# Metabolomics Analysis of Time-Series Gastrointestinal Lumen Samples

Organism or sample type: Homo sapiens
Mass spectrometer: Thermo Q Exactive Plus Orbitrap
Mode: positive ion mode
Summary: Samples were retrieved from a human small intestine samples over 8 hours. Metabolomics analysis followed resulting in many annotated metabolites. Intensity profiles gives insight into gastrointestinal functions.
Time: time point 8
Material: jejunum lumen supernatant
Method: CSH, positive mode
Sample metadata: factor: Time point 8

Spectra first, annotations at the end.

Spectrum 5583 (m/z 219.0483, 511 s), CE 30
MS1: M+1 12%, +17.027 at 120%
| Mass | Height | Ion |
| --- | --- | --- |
| 219.0482 | 999 | C12H11O2S+ precursor |
| 141.0010 | 880 | C6H5O2S+ |
| 95.0495 | 667 | C6H7O+ |
| 82.9451 | 453 |  |
| 105.0450 | 177 |  |
| 90.9771 | 175 |  |
| 198.0644 | 63 |  |
| 77.0389 | 53 | C6H5+ phenyl |
Spectrum 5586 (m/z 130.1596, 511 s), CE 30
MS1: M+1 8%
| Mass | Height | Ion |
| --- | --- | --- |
| 130.1596 | 999 | C8H20N+ precursor |
| 88.1124 | 811 | C5H14N+ |
| 74.0967 | 34 | C4H12N+ |
| 86.0968 | 26 |  |
Spectrum 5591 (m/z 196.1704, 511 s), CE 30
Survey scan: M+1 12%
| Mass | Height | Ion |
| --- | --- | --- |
| 196.1704 | 999 | C12H22NO+ precursor |
| 95.0859 | 8 | C7H11+ |
| 81.0701 | 8 | C6H9+ |
| 84.0444 | 8 | C4H6NO+ |
Spectrum 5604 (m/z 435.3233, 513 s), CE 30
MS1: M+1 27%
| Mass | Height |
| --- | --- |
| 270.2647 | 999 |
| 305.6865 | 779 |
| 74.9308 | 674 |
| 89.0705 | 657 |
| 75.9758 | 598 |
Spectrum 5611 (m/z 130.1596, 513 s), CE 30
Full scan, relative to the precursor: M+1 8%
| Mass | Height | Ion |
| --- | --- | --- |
| 130.1595 | 999 | C8H20N+ precursor |
| 88.1124 | 809 | C5H14N+ |
| 74.0966 | 47 | C4H12N+ |
| 86.0965 | 29 |  |
Spectrum 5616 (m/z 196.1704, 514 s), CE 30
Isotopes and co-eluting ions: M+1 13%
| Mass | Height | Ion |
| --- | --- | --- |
| 196.1703 | 999 | C12H22NO+ precursor |
| 95.0860 | 9 | C7H11+ |
| 84.0444 | 8 | C4H6NO+ |
| 81.0701 | 6 | C6H9+ |
Spectrum 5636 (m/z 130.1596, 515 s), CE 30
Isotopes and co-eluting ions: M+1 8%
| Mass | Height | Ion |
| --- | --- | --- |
| 130.1595 | 999 | C8H20N+ precursor |
| 88.1124 | 784 | C5H14N+ |
| 74.0968 | 42 | C4H12N+ |
Spectrum 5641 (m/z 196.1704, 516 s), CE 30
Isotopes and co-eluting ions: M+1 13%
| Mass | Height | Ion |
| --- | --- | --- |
| 196.1703 | 999 | C12H22NO+ precursor |
| 84.0448 | 8 | C4H6NO+ |
| 81.0704 | 7 | C6H9+ |
| 95.0857 | 7 | C7H11+ |
Spectrum 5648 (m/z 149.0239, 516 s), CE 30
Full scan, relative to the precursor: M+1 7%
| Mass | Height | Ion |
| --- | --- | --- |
| 149.0239 | 999 | C8H5O3+ precursor |
| 121.0288 | 269 | C7H5O2+ |
| 121.0398 | 52 |  |
| 111.0442 | 34 |  |
| 93.0337 | 14 | C6H5O+ |
| 105.0333 | 10 |  |
| 84.8690 | 8 |  |
Spectrum 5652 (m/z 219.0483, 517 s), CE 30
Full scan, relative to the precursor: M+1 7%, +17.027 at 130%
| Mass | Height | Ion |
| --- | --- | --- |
| 219.0482 | 999 | C12H11O2S+ precursor |
| 141.0009 | 972 | C6H5O2S+ |
| 95.0495 | 685 | C6H7O+ |
| 82.9452 | 522 |  |
| 105.0453 | 190 |  |
| 90.9768 | 162 |  |
| 77.0390 | 69 | C6H5+ phenyl |
| 198.0719 | 62 |  |
Spectrum 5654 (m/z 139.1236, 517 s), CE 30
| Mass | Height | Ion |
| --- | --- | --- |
| 139.1235 | 999 | C8H15N2+ precursor |
| 110.0840 | 70 |  |
| 83.0605 | 55 | C4H7N2+ |
| 96.0684 | 24 |  |
| 111.0920 | 14 | C6H11N2+ |
| 119.9466 | 14 |  |
Spectrum 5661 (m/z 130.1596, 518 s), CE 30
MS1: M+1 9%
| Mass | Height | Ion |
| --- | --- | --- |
| 130.1595 | 999 | C8H20N+ precursor |
| 88.1124 | 756 | C5H14N+ |
| 74.0967 | 37 | C4H12N+ |
Spectrum 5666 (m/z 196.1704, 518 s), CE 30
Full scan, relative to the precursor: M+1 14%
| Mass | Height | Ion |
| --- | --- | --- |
| 196.1704 | 999 | C12H22NO+ precursor |
| 84.0445 | 8 | C4H6NO+ |
| 81.0702 | 7 | C6H9+ |
| 95.0856 | 7 | C7H11+ |
Spectrum 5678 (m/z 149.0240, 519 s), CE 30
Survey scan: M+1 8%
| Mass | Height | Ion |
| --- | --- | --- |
| 149.0239 | 999 | C8H5O3+ precursor |
| 121.0290 | 265 | C7H5O2+ |
| 121.0398 | 43 |  |
| 93.0338 | 32 | C6H5O+ |
| 105.0336 | 14 | C7H5O+ |
| 111.0449 | 11 |  |
Spectrum 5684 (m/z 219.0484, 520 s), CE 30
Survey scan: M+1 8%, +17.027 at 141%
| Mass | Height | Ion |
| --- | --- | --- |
| 219.0483 | 999 | C12H11O2S+ precursor |
| 141.0011 | 989 | C6H5O2S+ |
| 95.0495 | 661 | C6H7O+ |
| 82.9452 | 551 |  |
| 105.0451 | 224 |  |
| 90.9768 | 176 |  |
| 77.0389 | 66 | C6H5+ phenyl |
Spectrum 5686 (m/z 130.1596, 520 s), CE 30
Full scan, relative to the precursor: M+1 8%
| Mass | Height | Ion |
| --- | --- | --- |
| 130.1596 | 999 | C8H20N+ precursor |
| 88.1124 | 764 | C5H14N+ |
| 74.0967 | 46 | C4H12N+ |
Spectrum 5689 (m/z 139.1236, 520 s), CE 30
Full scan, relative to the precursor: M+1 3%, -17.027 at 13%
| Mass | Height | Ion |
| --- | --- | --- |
| 139.1235 | 999 | C8H15N2+ precursor |
| 110.0842 | 95 |  |
| 83.0605 | 39 | C4H7N2+ |
| 96.0685 | 15 |  |
| 111.0919 | 14 | C6H11N2+ |
| 109.0764 | 11 | C6H9N2+ |
Spectrum 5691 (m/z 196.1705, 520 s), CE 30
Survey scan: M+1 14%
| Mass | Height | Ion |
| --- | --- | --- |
| 196.1703 | 999 | C12H22NO+ precursor |
| 84.0447 | 9 | C4H6NO+ |
| 95.0861 | 9 | C7H11+ |
| 81.0701 | 7 | C6H9+ |
Spectrum 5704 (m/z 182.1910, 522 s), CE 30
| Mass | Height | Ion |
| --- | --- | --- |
| 182.1911 | 999 | C12H24N+ precursor |
| 100.1125 | 118 | C6H14N+ |
| 83.0858 | 57 | C6H11+ |
| 139.1230 | 12 |  |
| 140.8817 | 8 |  |
| 111.0925 | 7 |  |
Spectrum 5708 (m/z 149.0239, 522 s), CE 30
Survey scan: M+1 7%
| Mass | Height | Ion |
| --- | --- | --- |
| 149.0240 | 999 | C8H5O3+ precursor |
| 121.0289 | 274 | C7H5O2+ |
| 121.0399 | 47 |  |
| 93.0336 | 17 | C6H5O+ |
| 111.0444 | 15 |  |
Spectrum 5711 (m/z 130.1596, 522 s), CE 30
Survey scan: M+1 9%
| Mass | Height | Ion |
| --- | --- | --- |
| 130.1595 | 999 | C8H20N+ precursor |
| 88.1124 | 797 | C5H14N+ |
| 74.0966 | 35 | C4H12N+ |
Spectrum 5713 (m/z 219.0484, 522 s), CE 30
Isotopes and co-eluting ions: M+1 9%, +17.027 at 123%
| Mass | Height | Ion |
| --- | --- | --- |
| 219.0482 | 999 | C12H11O2S+ precursor |
| 141.0010 | 893 | C6H5O2S+ |
| 95.0494 | 713 | C6H7O+ |
| 82.9452 | 563 |  |
| 105.0451 | 194 |  |
| 90.9772 | 157 |  |
| 77.0388 | 66 | C6H5+ phenyl |

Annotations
5583 (219.0483): Diphenylsulfone, O=S(=O)(c1ccccc1)c1ccccc1; C12H10O2S, [M+H]+. No standard was run. Likely class: Benzene and substituted derivatives.
Structure candidates for C12H10O2S [M+H]+, most likely first: Diphenylsulfone, O=S(=O)(c1ccccc1)c1ccccc1: 0.91; not listed: 0.09
5586 (130.1596): The ion is C8H20N+. Likely class: Organonitrogen compounds.
5591 (196.1704): The ion is C12H22NO+.
5604 (435.3233): No annotation.
5611 (130.1596): The ion is C8H20N+. Likely class: Organonitrogen compounds.
5616 (196.1704): The ion is C12H22NO+.
5636 (130.1596): The ion is C8H20N+. Likely class: Organonitrogen compounds.
5641 (196.1704): The ion is C12H22NO+.
5648 (149.0239): The ion is C8H5O3+. May be an in-source fragment.
5652 (219.0483): Diphenylsulfone, O=S(=O)(c1ccccc1)c1ccccc1; C12H10O2S, [M+H]+. No standard was run. Likely class: Benzene and substituted derivatives.
Structure candidates for C12H10O2S [M+H]+, most likely first: Diphenylsulfone, O=S(=O)(c1ccccc1)c1ccccc1: 0.91; not listed: 0.09
5654 (139.1236): The ion is C8H15N2+.
5661 (130.1596): The ion is C8H20N+. Likely class: Organonitrogen compounds.
5666 (196.1704): The ion is C12H22NO+.
5678 (149.0240): The ion is C8H5O3+. May be an in-source fragment.
5684 (219.0484): Diphenylsulfone, O=S(=O)(c1ccccc1)c1ccccc1; C12H10O2S, [M+H]+. No standard was run. Likely class: Benzene and substituted derivatives.
Structure candidates for C12H10O2S [M+H]+, most likely first: Diphenylsulfone, O=S(=O)(c1ccccc1)c1ccccc1: 0.91; not listed: 0.09
5686 (130.1596): The ion is C8H20N+. Likely class: Organonitrogen compounds.
5689 (139.1236): The ion is C8H15N2+.
Structure candidates, most likely first: C4mim, CCCCn1cc[n+](C)c1 as [M]+: 0.20; 5-butan-2-yl-2-methyl-1H-imidazole, CCC(C)c1cnc(C)[nH]1 as [M+H]+: 0.09; 5-butan-2-yl-1-methylimidazole, CCC(C)c1cncn1C as [M+H]+: 0.05; not listed: 0.66
5691 (196.1705): The ion is C12H22NO+.
5704 (182.1910): The ion is C12H24N+.
5708 (149.0239): The ion is C8H5O3+. May be an in-source fragment.
5711 (130.1596): The ion is C8H20N+. Likely class: Organonitrogen compounds.
5713 (219.0484): Diphenylsulfone, O=S(=O)(c1ccccc1)c1ccccc1; C12H10O2S, [M+H]+. No standard was run. Likely class: Benzene and substituted derivatives.
Structure candidates for C12H10O2S [M+H]+, most likely first: Diphenylsulfone, O=S(=O)(c1ccccc1)c1ccccc1: 0.91; not listed: 0.09
